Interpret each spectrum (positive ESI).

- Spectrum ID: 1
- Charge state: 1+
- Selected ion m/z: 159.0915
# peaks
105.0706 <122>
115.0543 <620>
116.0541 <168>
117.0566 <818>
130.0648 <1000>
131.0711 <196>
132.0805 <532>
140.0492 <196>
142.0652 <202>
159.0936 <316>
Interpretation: C10H11N2+; most likely C10H10N2 as [M+H]+. No structure assigned. Estimated probability 0.94. Eluted at 58 s.
Structure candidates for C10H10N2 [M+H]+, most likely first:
  39% 1,2,3,4-tetrahydropyrrolo[2,3-b]indole, c1ccc2c3c([nH]c2c1)NCC3
  10% 3-(aziridin-2-yl)-1H-indole, c1ccc2c(C3CN3)c[nH]c2c1
  6% 2-(1H-indol-3-yl)ethanimine, N=CCc1c[nH]c2ccccc12
  45% not listed

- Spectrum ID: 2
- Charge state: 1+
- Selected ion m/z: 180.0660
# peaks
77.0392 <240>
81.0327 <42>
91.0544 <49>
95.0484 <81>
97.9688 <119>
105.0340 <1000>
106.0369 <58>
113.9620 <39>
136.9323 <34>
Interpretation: Fragments: 105.0340 C7H5O+, 95.0484 C6H7O+, 91.0544 C7H7+, 77.0392 C6H5+. The ion is C9H10NO3+. Estimated probability 1.00. Eluted at 97 s.

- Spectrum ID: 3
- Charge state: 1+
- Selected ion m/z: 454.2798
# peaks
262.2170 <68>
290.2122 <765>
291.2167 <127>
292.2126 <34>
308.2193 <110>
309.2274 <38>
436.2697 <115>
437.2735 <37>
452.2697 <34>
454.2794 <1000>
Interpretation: C24H40NO7+; most likely C24H39NO7 as [M+H]+. No structure assigned. Estimated probability 0.87. Eluted at 270 s.

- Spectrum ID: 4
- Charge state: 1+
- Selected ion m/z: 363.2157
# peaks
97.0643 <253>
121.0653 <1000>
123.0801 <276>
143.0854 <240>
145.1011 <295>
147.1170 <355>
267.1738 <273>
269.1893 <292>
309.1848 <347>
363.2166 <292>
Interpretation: Putatively Hydrocortisone (C21H30O5, [M+H]+): CC12CCC(=O)C=C1CCC1C2C(O)CC2(C)C1CCC2(O)C(=O)CO. Eluted at 278 s.

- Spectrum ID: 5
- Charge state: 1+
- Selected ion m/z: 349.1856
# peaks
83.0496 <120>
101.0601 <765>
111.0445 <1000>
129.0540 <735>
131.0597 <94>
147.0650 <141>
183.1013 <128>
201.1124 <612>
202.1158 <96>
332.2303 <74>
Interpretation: Peaks explained: 129.0540 C6H9O3+, 111.0445 C6H7O2+, 101.0601 C5H9O2+. C16H29O8+; most likely C16H28O8 as [M+H]+. No structure assigned. Estimated probability 0.92. Eluted at 281 s.

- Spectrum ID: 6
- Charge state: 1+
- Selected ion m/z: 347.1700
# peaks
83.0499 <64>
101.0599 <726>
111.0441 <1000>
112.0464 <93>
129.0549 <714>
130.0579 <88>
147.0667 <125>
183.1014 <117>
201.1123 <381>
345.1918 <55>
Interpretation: C16H27O8+; most likely C16H26O8 as [M+H]+. No structure assigned. Estimated probability 0.91. Eluted at 282 s.
Structure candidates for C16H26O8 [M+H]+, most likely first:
  46% 6-[4-(5-carboxypentanoyloxy)butoxy]-6-oxohexanoic acid, O=C(O)CCCCC(=O)OCCCCOC(=O)CCCCC(=O)O
  15% 6-[3-(5-carboxypentanoyloxy)butoxy]-6-oxohexanoic acid, CC(CCOC(=O)CCCCC(=O)O)OC(=O)CCCCC(=O)O
  5% CC(COC(=O)CCCCC(=O)O)COC(=O)CCCCC(=O)O
  34% not listed

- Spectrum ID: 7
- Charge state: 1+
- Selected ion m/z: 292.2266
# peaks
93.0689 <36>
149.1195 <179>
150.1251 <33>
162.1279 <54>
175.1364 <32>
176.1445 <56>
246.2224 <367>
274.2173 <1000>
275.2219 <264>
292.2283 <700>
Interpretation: Fragments: 274.2173 C18H28NO+, 246.2224 C17H28N+, 162.1279 C11H16N+. C18H30NO2+; most likely C18H29NO2 as [M+H]+. No structure assigned. Estimated probability 0.98. Eluted at 295 s.

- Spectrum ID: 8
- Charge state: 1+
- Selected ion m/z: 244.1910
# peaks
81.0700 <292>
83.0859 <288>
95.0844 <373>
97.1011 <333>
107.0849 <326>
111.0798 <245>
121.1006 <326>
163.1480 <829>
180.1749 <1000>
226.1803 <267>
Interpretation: C13H26NO3+; most likely C13H25NO3 as [M+H]+. No structure assigned. Class: Fatty Acyls. Estimated probability 0.98. Eluted at 305 s.
Structure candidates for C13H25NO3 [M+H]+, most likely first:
  14% 13-amino-13-oxotridecanoic acid, NC(=O)CCCCCCCCCCCC(=O)O (in silico)
  86% not listed

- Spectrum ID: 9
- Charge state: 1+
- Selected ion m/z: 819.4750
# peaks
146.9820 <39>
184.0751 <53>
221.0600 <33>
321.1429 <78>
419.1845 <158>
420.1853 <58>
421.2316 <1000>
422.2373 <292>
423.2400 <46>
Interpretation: Fragments: 421.2316 C18H39NaO7P+, 321.1429 C12H27NaO6P+. The ion is C36H78NaO14P2+. Class: Organic phosphoric acids and derivatives. Estimated probability 0.99. Eluted at 440 s.

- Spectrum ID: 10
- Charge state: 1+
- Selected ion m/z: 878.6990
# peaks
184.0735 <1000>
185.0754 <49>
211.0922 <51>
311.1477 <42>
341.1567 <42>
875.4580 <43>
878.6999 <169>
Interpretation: ether phosphatidylcholine; PC O-44:5; C52H96NO7P; [M+H]+. Eluted at 553 s.

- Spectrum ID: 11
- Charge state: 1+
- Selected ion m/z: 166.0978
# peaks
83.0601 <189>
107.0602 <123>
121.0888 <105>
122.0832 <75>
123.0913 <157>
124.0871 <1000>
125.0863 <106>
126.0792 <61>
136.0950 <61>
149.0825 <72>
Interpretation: C8H12N3O+; most likely C8H11N3O as [M+H]+. No structure assigned. Estimated probability 0.95. Eluted at 787 s.

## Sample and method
Species: Homo sapiens
MS platform: maXis
Preparation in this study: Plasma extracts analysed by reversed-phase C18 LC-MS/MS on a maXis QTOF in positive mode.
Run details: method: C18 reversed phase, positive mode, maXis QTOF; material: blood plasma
Title: ONR - Human-Plasma - QTOF
